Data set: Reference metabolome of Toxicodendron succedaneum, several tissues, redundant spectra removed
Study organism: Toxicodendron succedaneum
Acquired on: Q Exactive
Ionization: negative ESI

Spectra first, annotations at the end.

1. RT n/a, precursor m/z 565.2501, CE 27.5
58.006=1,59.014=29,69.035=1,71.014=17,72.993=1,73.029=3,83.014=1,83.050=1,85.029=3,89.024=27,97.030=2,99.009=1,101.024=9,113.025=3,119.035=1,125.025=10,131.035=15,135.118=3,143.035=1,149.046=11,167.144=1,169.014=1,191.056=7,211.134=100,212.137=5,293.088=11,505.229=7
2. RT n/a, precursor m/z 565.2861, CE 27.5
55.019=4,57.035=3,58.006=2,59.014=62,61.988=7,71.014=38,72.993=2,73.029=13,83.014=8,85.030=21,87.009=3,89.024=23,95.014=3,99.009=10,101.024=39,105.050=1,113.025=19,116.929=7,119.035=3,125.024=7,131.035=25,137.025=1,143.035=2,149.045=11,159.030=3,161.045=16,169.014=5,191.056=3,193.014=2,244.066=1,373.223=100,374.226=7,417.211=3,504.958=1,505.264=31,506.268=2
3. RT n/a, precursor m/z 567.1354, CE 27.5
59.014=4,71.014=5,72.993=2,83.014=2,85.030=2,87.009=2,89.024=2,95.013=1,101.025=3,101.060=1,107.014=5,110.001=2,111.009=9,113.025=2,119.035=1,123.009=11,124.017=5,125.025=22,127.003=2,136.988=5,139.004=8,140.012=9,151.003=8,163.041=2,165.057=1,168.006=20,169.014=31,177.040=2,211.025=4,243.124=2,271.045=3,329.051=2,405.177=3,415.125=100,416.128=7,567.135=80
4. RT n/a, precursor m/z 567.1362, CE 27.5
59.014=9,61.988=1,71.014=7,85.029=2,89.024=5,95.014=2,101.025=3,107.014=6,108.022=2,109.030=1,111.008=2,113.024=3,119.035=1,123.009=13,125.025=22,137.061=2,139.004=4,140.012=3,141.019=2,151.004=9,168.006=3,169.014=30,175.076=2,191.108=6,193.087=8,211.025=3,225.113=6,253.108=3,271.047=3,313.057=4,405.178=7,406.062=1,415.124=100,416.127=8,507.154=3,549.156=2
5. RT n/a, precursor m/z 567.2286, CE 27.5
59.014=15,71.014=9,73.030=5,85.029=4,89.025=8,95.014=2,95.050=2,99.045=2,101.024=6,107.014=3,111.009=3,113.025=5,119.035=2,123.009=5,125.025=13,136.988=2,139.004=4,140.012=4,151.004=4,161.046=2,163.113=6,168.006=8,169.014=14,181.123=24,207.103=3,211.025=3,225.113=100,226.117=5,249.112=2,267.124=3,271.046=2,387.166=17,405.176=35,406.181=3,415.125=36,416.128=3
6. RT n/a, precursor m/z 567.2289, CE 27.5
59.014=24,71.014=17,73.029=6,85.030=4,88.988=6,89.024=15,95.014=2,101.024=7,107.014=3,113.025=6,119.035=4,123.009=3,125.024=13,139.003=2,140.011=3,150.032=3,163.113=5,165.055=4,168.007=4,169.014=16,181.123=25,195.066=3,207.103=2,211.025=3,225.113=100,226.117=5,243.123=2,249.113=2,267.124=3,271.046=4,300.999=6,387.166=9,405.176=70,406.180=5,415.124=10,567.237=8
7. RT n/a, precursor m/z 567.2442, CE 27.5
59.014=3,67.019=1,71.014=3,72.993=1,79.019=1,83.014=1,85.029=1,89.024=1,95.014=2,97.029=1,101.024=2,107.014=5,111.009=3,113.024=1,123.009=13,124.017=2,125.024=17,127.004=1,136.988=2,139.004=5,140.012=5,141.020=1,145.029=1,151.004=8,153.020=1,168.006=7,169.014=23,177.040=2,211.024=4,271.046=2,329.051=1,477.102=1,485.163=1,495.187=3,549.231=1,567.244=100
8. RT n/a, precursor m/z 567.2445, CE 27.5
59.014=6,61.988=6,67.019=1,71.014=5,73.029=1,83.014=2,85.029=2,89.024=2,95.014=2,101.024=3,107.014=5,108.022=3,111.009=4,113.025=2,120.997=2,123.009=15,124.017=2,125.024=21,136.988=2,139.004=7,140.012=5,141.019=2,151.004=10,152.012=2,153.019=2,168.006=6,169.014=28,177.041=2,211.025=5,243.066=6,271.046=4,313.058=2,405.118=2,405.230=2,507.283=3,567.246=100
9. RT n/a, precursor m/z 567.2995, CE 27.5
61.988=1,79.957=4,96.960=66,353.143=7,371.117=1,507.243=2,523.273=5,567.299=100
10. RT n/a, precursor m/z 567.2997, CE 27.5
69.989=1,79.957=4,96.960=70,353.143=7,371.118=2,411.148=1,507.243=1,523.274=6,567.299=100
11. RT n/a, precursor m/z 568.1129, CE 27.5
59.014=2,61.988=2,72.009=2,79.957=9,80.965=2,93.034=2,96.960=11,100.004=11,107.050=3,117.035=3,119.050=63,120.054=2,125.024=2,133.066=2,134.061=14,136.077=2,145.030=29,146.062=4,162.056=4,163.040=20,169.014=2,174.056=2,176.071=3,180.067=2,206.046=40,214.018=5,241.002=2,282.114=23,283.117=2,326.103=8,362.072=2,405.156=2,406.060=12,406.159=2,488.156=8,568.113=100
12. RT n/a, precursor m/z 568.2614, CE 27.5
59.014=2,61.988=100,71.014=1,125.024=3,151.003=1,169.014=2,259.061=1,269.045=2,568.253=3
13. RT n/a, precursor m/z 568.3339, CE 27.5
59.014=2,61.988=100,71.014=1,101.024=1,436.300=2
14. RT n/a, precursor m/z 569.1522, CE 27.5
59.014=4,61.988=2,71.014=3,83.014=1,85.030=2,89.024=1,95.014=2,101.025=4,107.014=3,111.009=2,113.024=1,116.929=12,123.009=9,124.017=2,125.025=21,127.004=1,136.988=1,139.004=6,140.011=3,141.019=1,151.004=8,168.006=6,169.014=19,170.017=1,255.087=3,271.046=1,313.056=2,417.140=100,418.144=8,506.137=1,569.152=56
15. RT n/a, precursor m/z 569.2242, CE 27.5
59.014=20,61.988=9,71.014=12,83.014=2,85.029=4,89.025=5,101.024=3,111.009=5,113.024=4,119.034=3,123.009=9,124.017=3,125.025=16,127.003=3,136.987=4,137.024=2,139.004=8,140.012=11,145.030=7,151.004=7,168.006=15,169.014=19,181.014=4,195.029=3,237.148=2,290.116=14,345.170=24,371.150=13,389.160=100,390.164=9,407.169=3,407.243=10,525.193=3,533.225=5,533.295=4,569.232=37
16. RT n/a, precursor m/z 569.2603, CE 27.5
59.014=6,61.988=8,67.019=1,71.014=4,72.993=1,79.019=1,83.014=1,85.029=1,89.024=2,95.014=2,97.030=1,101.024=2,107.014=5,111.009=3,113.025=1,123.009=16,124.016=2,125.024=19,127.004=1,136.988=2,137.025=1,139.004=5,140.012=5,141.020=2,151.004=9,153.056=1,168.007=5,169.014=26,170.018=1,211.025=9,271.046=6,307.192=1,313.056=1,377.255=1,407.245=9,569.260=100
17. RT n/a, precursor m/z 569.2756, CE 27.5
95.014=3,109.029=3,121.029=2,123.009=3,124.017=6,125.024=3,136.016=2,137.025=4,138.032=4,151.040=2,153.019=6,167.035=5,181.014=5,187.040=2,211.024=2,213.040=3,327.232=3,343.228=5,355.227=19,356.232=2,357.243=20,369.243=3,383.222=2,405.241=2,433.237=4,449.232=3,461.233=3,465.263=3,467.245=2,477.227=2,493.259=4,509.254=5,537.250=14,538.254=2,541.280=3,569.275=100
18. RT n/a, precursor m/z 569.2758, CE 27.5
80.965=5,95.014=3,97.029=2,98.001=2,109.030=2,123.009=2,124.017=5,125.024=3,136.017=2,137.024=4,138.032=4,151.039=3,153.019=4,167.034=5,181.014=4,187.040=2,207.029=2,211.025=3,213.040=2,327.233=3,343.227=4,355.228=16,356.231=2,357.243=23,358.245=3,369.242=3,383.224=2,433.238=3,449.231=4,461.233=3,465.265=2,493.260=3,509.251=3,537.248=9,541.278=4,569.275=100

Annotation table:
1 (565.2501): Likely formula C24H40O12 ([M+HCOO]-, ion C25H41O14-).
Annotated peaks: 59.014: C2H3O2-; 71.014: C3H3O2-; 89.024: C3H5O3-; 101.024: C4H5O3-; 125.025: C6H5O3-; 131.035: C5H7O4-; 149.046: C5H9O5-; 191.056: C7H11O6-; 211.134: C12H19O3-; 293.088: C11H17O9-; 505.229: C23H37O12- loss of C2H4O2
2 (565.2861): Likely formula C24H42O11 ([M+CH3COO]-, ion C26H45O13-).
Annotated peaks: 59.014: C2H3O2-; 71.014: C3H3O2-; 73.029: C3H5O2-; 83.014: C4H3O2-; 85.030: C4H5O2-; 89.024: C3H5O3-; 99.009: C4H3O3-; 101.024: C4H5O3-; 113.025: C5H5O3-; 125.024: C6H5O3-; 131.035: C5H7O4-; 149.045: C5H9O5-; 161.045: C6H9O5-; 169.014: C7H5O5-; 373.223: C19H33O7- loss of C7H12O6
3 (567.1354): Likely formula C25H28O15 ([M-H]-, ion C25H27O15-).
Annotated peaks: 59.014: C2H3O2-; 71.014: C3H3O2-; 111.009: C5H3O3-; 125.025: C6H5O3-; 168.006: C7H4O5-•; 169.014: C7H5O5-; 211.025: C9H7O6-; 415.125: C18H23O11- loss of C7H4O4; 567.135: C25H27O15- precursor
4 (567.1362): Likely formula C25H28O15 ([M-H]-, ion C25H27O15-).
Annotated peaks: 59.014: C2H3O2-; 71.014: C3H3O2-; 89.024: C3H5O3-; 125.025: C6H5O3-; 169.014: C7H5O5-; 191.108: C12H15O2-; 193.087: C11H13O3-; 225.113: C12H17O4-; 415.124: C18H23O11- loss of C7H4O4
5 (567.2286): Likely formula C24H40O15 ([M-H]-, ion C24H39O15-).
Annotated peaks: 59.014: C2H3O2-; 71.014: C3H3O2-; 73.030: C3H5O2-; 85.029: C4H5O2-; 89.025: C3H5O3-; 101.024: C4H5O3-; 113.025: C5H5O3-; 125.025: C6H5O3-; 163.113: C11H15O-; 169.014: C7H5O5-; 181.123: C11H17O2-; 225.113: C12H17O4-; 387.166: C18H27O9- loss of C6H12O6; 405.176: C18H29O10- loss of C6H10O5
6 (567.2289): Likely formula C24H40O15 ([M-H]-, ion C24H39O15-).
Annotated peaks: 59.014: C2H3O2-; 71.014: C3H3O2-; 73.029: C3H5O2-; 85.030: C4H5O2-; 88.988: C2HO4-; 89.024: C3H5O3-; 101.024: C4H5O3-; 113.025: C5H5O3-; 125.024: C6H5O3-; 163.113: C11H15O-; 169.014: C7H5O5-; 181.123: C11H17O2-; 225.113: C12H17O4-; 387.166: C18H27O9- loss of C6H12O6; 405.176: C18H29O10- loss of C6H10O5; 567.237: C24H39O15- precursor
7 (567.2442): Likely formula C28H40O12 ([M-H]-, ion C28H39O12-).
Annotated peaks: 59.014: C2H3O2-; 67.019: C4H3O-; 71.014: C3H3O2-; 79.019: C5H3O-; 85.029: C4H5O2-; 89.024: C3H5O3-; 95.014: C5H3O2-; 101.024: C4H5O3-; 111.009: C5H3O3-; 125.024: C6H5O3-; 127.004: C5H3O4-; 140.012: C6H4O4-•; 141.020: C6H5O4-; 153.020: C7H5O4-; 168.006: C7H4O5-•; 169.014: C7H5O5-; 177.040: C6H9O6-; 211.024: C9H7O6-; 271.046: C11H11O8-; 495.187: C24H31O11- loss of C4H8O; 567.244: C28H39O12- precursor
8 (567.2445): Ion formula C28H39O12-; adduct and structure open.
Annotated peaks: 59.014: C2H3O2-; 67.019: C4H3O-; 71.014: C3H3O2-; 73.029: C3H5O2-; 83.014: C4H3O2-; 85.029: C4H5O2-; 89.024: C3H5O3-; 95.014: C5H3O2-; 101.024: C4H5O3-; 111.009: C5H3O3-; 113.025: C5H5O3-; 125.024: C6H5O3-; 140.012: C6H4O4-•; 141.019: C6H5O4-; 153.019: C7H5O4-; 168.006: C7H4O5-•; 169.014: C7H5O5-; 177.041: C6H9O6-; 211.025: C9H7O6-; 243.066: C14H11O4-; 271.046: C11H11O8-; 313.058: C13H13O9-; 405.230: C23H33O6- loss of C5H6O6; 567.246: C28H39O12- precursor
9 (567.2995): Likely formula C30H48O8S ([M-H]-, ion C30H47O8S-).
Candidates for C30H48O8S [M-H]-, with the chance of each: 39% CC(=O)OC1CC2(C)C3CCC4(C)C(CCC4C(C)C4OC4C(C)C(C)C)C3=CCC2C(OS(=O)(=O)O)C1O; 9% CC(=O)OC1C(O)CC2(C)C3CCC4(C)C(CCC4C(C)C4OC4C(C)C(C)C)C3=CCC2C1OS(=O)(=O)O; 52% not listed
Annotated peaks: 96.960: HO4S-; 353.143: C18H25O5S-; 523.273: C28H43O7S- loss of C2H4O; 567.299: C30H47O8S- precursor
10 (567.2997): Likely formula C30H48O8S ([M-H]-, ion C30H47O8S-).
Candidates for C30H48O8S [M-H]-, with the chance of each: 39% CC(=O)OC1CC2(C)C3CCC4(C)C(CCC4C(C)C4OC4C(C)C(C)C)C3=CCC2C(OS(=O)(=O)O)C1O; 9% CC(=O)OC1C(O)CC2(C)C3CCC4(C)C(CCC4C(C)C4OC4C(C)C(C)C)C3=CCC2C1OS(=O)(=O)O; 52% not listed
Annotated peaks: 96.960: HO4S-; 353.143: C18H25O5S-; 523.274: C28H43O7S- loss of C2H4O; 567.299: C30H47O8S- precursor
11 (568.1129): Formula C24H27NO13S ([M-H]-), rings plus double bonds: 12. No structure assigned.
Annotated peaks: 96.960: HO4S-; 100.004: C3H2NO3-; 107.050: C7H7O-; 117.035: C8H5O-; 119.050: C8H7O-; 134.061: C8H8NO-; 145.030: C9H5O2-; 146.062: C9H8NO-; 162.056: C9H8NO2-; 163.040: C9H7O3-; 176.071: C10H10NO2-; 206.046: C10H8NO4-; 214.018: C8H8NO4S-; 282.114: C17H16NO3-; 326.103: C18H16NO5-; 406.060: C18H16NO8S- loss of C6H10O5; 488.156: C24H26NO10- loss of SO3; 568.113: C24H26NO13S- precursor
12 (568.2614): Not annotated.
13 (568.3339): Level 4: C26H50NO12-.
14 (569.1522): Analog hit: a known compound | CCCCC(OC1OC(COC(=O)c2cc(O)c(O)c(O)c2)C(OC(=O)c2cc(O)c(O)c(O)c2)C(O)C1O)C(C)CC(=O)O | [M-H]- | delta -70.0419 | -C4H6O. Ion C25H29O15-, neutral C25H30O15. The formula is firmer than the structure.
Annotated peaks: 59.014: C2H3O2-; 89.024: C3H5O3-; 95.014: C5H3O2-; 101.025: C4H5O3-; 113.024: C5H5O3-; 125.025: C6H5O3-; 169.014: C7H5O5-; 271.046: C11H11O8-; 313.056: C13H13O9-; 417.140: C18H25O11- loss of C7H4O4; 569.152: C25H29O15- precursor
15 (569.2242): Likely formula C27H38O13 ([M-H]-, ion C27H37O13-).
Annotated peaks: 59.014: C2H3O2-; 71.014: C3H3O2-; 89.025: C3H5O3-; 111.009: C5H3O3-; 113.024: C5H5O3-; 125.025: C6H5O3-; 140.012: C6H4O4-•; 145.030: C9H5O2-; 168.006: C7H4O5-•; 169.014: C7H5O5-; 290.116: C16H18O5-•; 371.150: C21H23O6- loss of C6H14O7; 389.160: C21H25O7- loss of C6H12O6
16 (569.2603): Ion formula C28H41O12-; adduct and structure open.
Annotated peaks: 59.014: C2H3O2-; 71.014: C3H3O2-; 79.019: C5H3O-; 83.014: C4H3O2-; 85.029: C4H5O2-; 89.024: C3H5O3-; 95.014: C5H3O2-; 101.024: C4H5O3-; 111.009: C5H3O3-; 113.025: C5H5O3-; 125.024: C6H5O3-; 140.012: C6H4O4-•; 141.020: C6H5O4-; 168.007: C7H4O5-•; 169.014: C7H5O5-; 211.025: C9H7O6-; 271.046: C11H11O8-; 313.056: C13H13O9-; 407.245: C23H35O6- loss of C5H6O6; 569.260: C28H41O12- precursor
17 (569.2756): Ion formula C32H41O9-; adduct and structure open.
Annotated peaks: 95.014: C5H3O2-; 109.029: C6H5O2-; 121.029: C7H5O2-; 124.017: C6H4O3-•; 125.024: C6H5O3-; 136.016: C7H4O3-•; 137.025: C7H5O3-; 138.032: C7H6O3-•; 151.040: C8H7O3-; 153.019: C7H5O4-; 167.035: C8H7O4-; 181.014: C8H5O5-; 187.040: C11H7O3-; 213.040: C9H9O6-; 343.228: C22H31O3-; 355.227: C23H31O3-; 357.243: C23H33O3-; 369.243: C24H33O3-; 383.222: C24H31O4- loss of C8H10O5; 461.233: C29H33O5- loss of C3H8O4; 467.245: C28H35O6- loss of C4H6O3; 493.259: C30H37O6- loss of C2H4O3; 537.250: C31H37O8- loss of CH4O; 541.280: C31H41O8- loss of CO; 569.275: C32H41O9- precursor
18 (569.2758): Ion formula C32H41O9-; adduct and structure open.
Annotated peaks: 95.014: C5H3O2-; 97.029: C5H5O2-; 109.030: C6H5O2-; 124.017: C6H4O3-•; 125.024: C6H5O3-; 137.024: C7H5O3-; 138.032: C7H6O3-•; 151.039: C8H7O3-; 153.019: C7H5O4-; 167.034: C8H7O4-; 181.014: C8H5O5-; 187.040: C11H7O3-; 207.029: C10H7O5-; 211.025: C9H7O6-; 213.040: C9H9O6-; 327.233: C22H31O2-; 343.227: C22H31O3-; 355.228: C23H31O3-; 357.243: C23H33O3-; 383.224: C24H31O4- loss of C8H10O5; 433.238: C28H33O4- loss of C4H8O5; 461.233: C29H33O5- loss of C3H8O4; 465.265: C29H37O5- loss of C3H4O4; 493.260: C30H37O6- loss of C2H4O3; 569.275: C32H41O9- precursor
